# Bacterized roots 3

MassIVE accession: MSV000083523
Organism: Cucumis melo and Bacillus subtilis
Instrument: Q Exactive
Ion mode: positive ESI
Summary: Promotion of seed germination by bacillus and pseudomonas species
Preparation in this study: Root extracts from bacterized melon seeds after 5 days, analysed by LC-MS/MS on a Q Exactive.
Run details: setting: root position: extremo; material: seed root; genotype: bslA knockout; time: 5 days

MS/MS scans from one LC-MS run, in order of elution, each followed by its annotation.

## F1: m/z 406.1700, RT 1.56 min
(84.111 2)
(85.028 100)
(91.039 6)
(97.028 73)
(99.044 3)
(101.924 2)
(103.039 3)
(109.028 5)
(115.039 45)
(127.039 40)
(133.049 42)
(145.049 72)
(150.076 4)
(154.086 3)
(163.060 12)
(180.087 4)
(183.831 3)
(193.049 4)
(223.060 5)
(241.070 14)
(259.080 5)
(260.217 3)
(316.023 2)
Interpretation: Likely formula C17H24O10 ([M+NH4]+, ion C17H28NO10+). Confidence 0.99.
Peak assignments: 85.028 C4H5O2+; 91.039 C3H7O3+; 97.028 C5H5O2+; 109.028 C6H5O2+; 115.039 C5H7O3+; 127.039 C6H7O3+; 133.049 C5H9O4+; 145.049 C6H9O4+; 150.076 C5H12NO4+; 163.060 C6H11O5+; 180.087 C6H14NO5+; 223.060 C11H11O5+ (loss of C6H17NO5); 241.070 C11H13O6+ (loss of C6H15NO4); 259.080 C11H15O7+ (loss of C6H13NO3)
Chance of each structure for C17H24O10 [M+NH4]+: OC1COC(OCC2OC(Oc3ccccc3)C(O)C(O)C2O)C(O)C1O, p=0.43; OCC1OC(OCC2OC(Oc3ccccc3)C(O)C(O)C2O)C(O)C1O, p=0.22; OCC1(O)COC(OCC2OC(Oc3ccccc3)C(O)C(O)C2O)C1O, p=0.04; something else, p=0.31

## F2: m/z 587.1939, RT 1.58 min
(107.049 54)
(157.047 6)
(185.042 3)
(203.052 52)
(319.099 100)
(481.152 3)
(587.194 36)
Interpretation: Likely formula C24H36O15 ([M+Na]+, ion C24H36NaO15+). Confidence 0.97.
Peak assignments: 107.049 C7H7O+; 157.047 C5H10NaO4+; 203.052 C6H12NaO6+; 319.099 C11H20NaO9+; 587.194 C24H36NaO15+ precursor
Chance of each structure for C24H36O15 [M+Na]+: CC(C)(OC1OC(CO)C(O)C(O)C1O)C(O)C(=O)OCc1ccc(OC2OC(CO)C(O)C(O)C2O)cc1, p=0.45; CC(C)(O)C(OC1OC(CO)C(O)C(O)C1O)C(=O)OCc1ccc(OC2OC(CO)C(O)C(O)C2O)cc1 (in silico), p=0.03; something else, p=0.52

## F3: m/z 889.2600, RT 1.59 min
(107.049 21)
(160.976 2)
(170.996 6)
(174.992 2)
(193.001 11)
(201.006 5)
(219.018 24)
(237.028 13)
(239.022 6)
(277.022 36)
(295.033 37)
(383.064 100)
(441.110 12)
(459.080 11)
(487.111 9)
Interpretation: Not annotated.

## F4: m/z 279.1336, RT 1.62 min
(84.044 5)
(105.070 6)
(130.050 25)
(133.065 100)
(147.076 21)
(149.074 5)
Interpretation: Likely formula C14H18N2O4 ([M+H]+, ion C14H19N2O4+). Confidence 0.98.
Peak assignments: 84.044 C4H6NO+ (loss of C10H13NO3); 105.070 C8H9+ (loss of C6H10N2O4); 130.050 C5H8NO3+ (loss of C9H11NO); 133.065 C9H9O+ (loss of C5H10N2O3); 147.076 C5H11N2O3+ (loss of C9H8O)
Chance of each structure for C14H18N2O4 [M+H]+: NC(=O)CCC(NCC=Cc1ccc(O)cc1)C(=O)O (in silico), p=0.08; NC(CCC(=O)NC1CCOc2ccccc21)C(=O)O (in silico), p=0.05; something else, p=0.87

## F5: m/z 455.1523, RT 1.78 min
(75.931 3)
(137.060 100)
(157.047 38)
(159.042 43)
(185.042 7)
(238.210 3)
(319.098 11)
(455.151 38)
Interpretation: Likely formula C19H28O11 ([M+Na]+, ion C19H28NaO11+). Confidence 0.99.
Peak assignments: 137.060 C8H9O2+; 157.047 C5H10NaO4+; 159.042 C8H8NaO2+; 185.042 C6H10NaO5+; 319.098 C11H20NaO9+ (loss of C8H8O2); 455.151 C19H28NaO11+ precursor

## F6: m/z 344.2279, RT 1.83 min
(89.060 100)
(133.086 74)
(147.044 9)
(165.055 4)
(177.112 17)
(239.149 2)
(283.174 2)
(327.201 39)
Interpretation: [M+NH4]+ of C14H30O8: heptaethylene glycol, OCCOCCOCCOCCOCCOCCOCCO. Likely class: Organooxygen compounds. Confidence 0.96.
Peak assignments: 89.060 C4H9O2+; 133.086 C6H13O3+; 147.044 C9H7O2+ (loss of C5H27NO6); 165.055 C9H9O3+ (loss of C5H25NO5); 177.112 C8H17O4+ (loss of C6H17NO4); 327.201 C14H31O8+ (loss of NH3)
Chance of each structure for C14H30O8 [M+NH4]+: heptaethylene glycol, OCCOCCOCCOCCOCCOCCOCCO, p=0.96; something else, p=0.04

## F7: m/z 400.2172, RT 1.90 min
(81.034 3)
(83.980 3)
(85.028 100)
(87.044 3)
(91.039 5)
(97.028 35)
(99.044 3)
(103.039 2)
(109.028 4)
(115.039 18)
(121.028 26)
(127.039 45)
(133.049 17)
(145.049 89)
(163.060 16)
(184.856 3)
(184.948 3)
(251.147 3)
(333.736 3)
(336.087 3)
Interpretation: Likely formula C16H30O10 ([M+NH4]+, ion C16H34NO10+). Confidence 0.98.
Peak assignments: 85.028 C4H5O2+; 91.039 C3H7O3+; 97.028 C5H5O2+; 115.039 C5H7O3+; 121.028 C7H5O2+; 127.039 C6H7O3+; 133.049 C5H9O4+; 145.049 C6H9O4+; 163.060 C6H11O5+
Chance of each structure for C16H30O10 [M+NH4]+: CC(C)CCOC1OC(COC2OCC(O)C(O)C2O)C(O)C(O)C1O, p=0.13; CCCCCOC1OC(COC2OCC(O)C(O)C2O)C(O)C(O)C1O (in silico), p=0.07; something else, p=0.80

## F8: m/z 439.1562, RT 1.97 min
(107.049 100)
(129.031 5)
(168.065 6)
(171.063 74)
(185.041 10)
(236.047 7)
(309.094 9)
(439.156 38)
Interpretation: Likely formula C19H28O10 ([M+Na]+, ion C19H28NaO10+). Likely class: Organooxygen compounds. Confidence 1.00.
Peak assignments: 107.049 C7H7O+; 129.031 C7H6NaO+; 171.063 C6H12NaO4+; 185.041 C6H10NaO5+; 309.094 C13H18NaO7+ (loss of C6H10O3); 439.156 C19H28NaO10+ precursor
Chance of each structure for C19H28O10 [M+Na]+: CCC(C)(O)C(O)C(=O)OCc1ccc(OC2OC(CO)C(O)C(O)C2O)cc1, p=0.30; CCC(O)(C(=O)OCc1ccc(OC2OC(CO)C(O)C(O)C2O)cc1)C(C)O (in silico), p=0.03; something else, p=0.67

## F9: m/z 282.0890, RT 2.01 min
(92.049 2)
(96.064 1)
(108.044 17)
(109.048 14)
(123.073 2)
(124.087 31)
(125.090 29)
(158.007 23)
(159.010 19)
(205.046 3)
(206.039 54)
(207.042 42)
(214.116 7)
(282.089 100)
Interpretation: Unassigned.

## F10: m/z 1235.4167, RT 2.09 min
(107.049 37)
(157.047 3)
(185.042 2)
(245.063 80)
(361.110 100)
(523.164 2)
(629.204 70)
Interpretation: Unassigned.

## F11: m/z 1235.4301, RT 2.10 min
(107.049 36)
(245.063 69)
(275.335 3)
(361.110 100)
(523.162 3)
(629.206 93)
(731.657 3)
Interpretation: Not annotated.

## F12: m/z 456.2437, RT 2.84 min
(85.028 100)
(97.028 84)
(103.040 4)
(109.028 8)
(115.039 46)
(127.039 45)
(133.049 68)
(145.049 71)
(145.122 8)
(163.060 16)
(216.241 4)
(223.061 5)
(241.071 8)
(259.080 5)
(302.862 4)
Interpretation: Likely formula C19H34O11 ([M+NH4]+, ion C19H38NO11+). Confidence 0.99.
Peak assignments: 85.028 C4H5O2+; 97.028 C5H5O2+; 109.028 C6H5O2+; 115.039 C5H7O3+; 127.039 C6H7O3+; 133.049 C5H9O4+; 145.049 C6H9O4+; 145.122 C8H17O2+; 163.060 C6H11O5+; 223.061 C11H11O5+; 241.071 C11H13O6+
